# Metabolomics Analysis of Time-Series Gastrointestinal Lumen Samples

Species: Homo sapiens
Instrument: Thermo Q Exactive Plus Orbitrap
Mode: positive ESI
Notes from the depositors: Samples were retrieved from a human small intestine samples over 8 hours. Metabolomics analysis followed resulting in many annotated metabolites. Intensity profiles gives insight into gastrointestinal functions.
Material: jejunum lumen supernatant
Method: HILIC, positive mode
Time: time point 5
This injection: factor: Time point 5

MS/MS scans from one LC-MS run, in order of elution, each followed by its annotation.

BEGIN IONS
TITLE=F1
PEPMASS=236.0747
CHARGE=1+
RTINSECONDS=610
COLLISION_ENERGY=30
141.0007 25 C6H5O2S+ (loss of C6H9N)
219.0480 100 C12H11O2S+ (loss of NH3)
END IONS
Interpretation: Ion formula C12H14NO2S+; adduct and structure open. Estimated probability 0.92.

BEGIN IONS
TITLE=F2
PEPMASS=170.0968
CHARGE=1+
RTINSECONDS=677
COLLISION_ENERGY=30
53.0391 2 C4H5+
92.0495 3 C6H6N+ (loss of C6H6)
93.0579 3 C6H7N+•
95.0496 2
130.8959 1
141.0012 2
148.0010 1
170.0970 100 precursor
END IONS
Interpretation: Ion formula C12H12N+; adduct and structure open. Class: Benzene and substituted derivatives. Estimated probability 1.00.

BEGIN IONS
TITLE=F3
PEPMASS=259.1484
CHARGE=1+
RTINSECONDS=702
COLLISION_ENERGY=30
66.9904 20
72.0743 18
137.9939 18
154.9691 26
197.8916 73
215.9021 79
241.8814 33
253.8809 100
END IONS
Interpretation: No confident match or formula.

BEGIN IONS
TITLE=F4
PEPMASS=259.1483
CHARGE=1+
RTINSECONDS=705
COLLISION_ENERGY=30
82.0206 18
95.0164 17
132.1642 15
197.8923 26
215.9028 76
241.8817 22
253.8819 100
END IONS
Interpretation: Not annotated.

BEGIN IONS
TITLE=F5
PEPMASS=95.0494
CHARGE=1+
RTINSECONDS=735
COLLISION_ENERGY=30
53.0390 11 C4H5+ (loss of C2H2O)
55.0180 2 C3H3O+ (loss of C3H4)
56.0730 2
57.0376 2
67.0547 9 C5H7+ (loss of CO)
95.0494 100 precursor
END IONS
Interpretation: Ion formula C6H7O+; adduct and structure open. Estimated probability 0.98.
Structure candidates for C6H6O [M+H]+, most likely first: bicyclo[2.1.1]hex-2-en-5-one, O=C1C2C=CC1C2 0.06 | 2-propa-1,2-dienylcyclopropan-1-one, C=C=CC1CC1=O 0.04 | 1-ethynylcyclopropane-1-carbaldehyde, C#CC1(C=O)CC1 0.03 | not listed 0.87

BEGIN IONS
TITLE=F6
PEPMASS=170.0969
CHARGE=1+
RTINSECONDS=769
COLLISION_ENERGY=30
92.0495 5 C6H6N+ (loss of C6H6)
93.0577 2 C6H7N+•
95.0489 2
105.0449 2
119.1494 1
141.0004 2
170.0969 100 precursor
END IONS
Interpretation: Ion formula C12H12N+; adduct and structure open. Class: Benzene and substituted derivatives. Estimated probability 1.00.

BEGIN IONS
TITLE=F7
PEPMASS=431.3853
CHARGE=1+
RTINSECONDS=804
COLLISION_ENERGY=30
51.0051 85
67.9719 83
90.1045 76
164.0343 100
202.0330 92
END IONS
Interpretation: Unknown.

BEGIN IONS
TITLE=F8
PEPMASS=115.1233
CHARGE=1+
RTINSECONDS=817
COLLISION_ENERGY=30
55.0546 10 C4H7+ (loss of C2H8N2)
72.0810 100 C4H10N+ (loss of C2H5N)
105.0677 5
END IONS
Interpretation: Ion formula C6H15N2+; adduct and structure open. Estimated probability 0.99.

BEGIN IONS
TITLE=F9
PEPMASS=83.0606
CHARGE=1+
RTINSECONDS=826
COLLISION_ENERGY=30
55.0546 1
56.0498 2 C3H6N+ (loss of HCN)
83.0606 100 precursor
END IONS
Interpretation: Likely formula C4H6N2 ([M+H]+, ion C4H7N2+). Estimated probability 0.93.
Structure candidates for C4H6N2 [M+H]+, most likely first: Fomepizole, Cc1cn[nH]c1 0.35 | 4-methylimidazole, Cc1cnc[nH]1 0.05 | N-methylpyrazole, Cn1cccn1 0.04 | 5-methyl-1H-pyrazole, Cc1ccn[nH]1 0.03 | 1-Methylimidazole, Cn1ccnc1 0.03 | not listed 0.50

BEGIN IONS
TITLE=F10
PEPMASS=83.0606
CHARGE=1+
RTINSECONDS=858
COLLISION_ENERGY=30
55.0545 1
56.0498 2 C3H6N+ (loss of HCN)
83.0606 100 precursor
END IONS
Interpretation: Likely formula C4H6N2 ([M+H]+, ion C4H7N2+). Estimated probability 0.93.
Structure candidates for C4H6N2 [M+H]+, most likely first: Fomepizole, Cc1cn[nH]c1 0.35 | 4-methylimidazole, Cc1cnc[nH]1 0.05 | N-methylpyrazole, Cn1cccn1 0.04 | 5-methyl-1H-pyrazole, Cc1ccn[nH]1 0.03 | 1-Methylimidazole, Cn1ccnc1 0.03 | not listed 0.50

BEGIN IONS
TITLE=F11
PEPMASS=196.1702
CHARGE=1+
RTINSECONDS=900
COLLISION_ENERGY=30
81.0700 1 C6H9+
84.0446 1 C4H6NO+
95.0858 1 C7H11+
196.1702 100 precursor
END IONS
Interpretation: Ion formula C12H22NO+; adduct and structure open. Estimated probability 1.00.
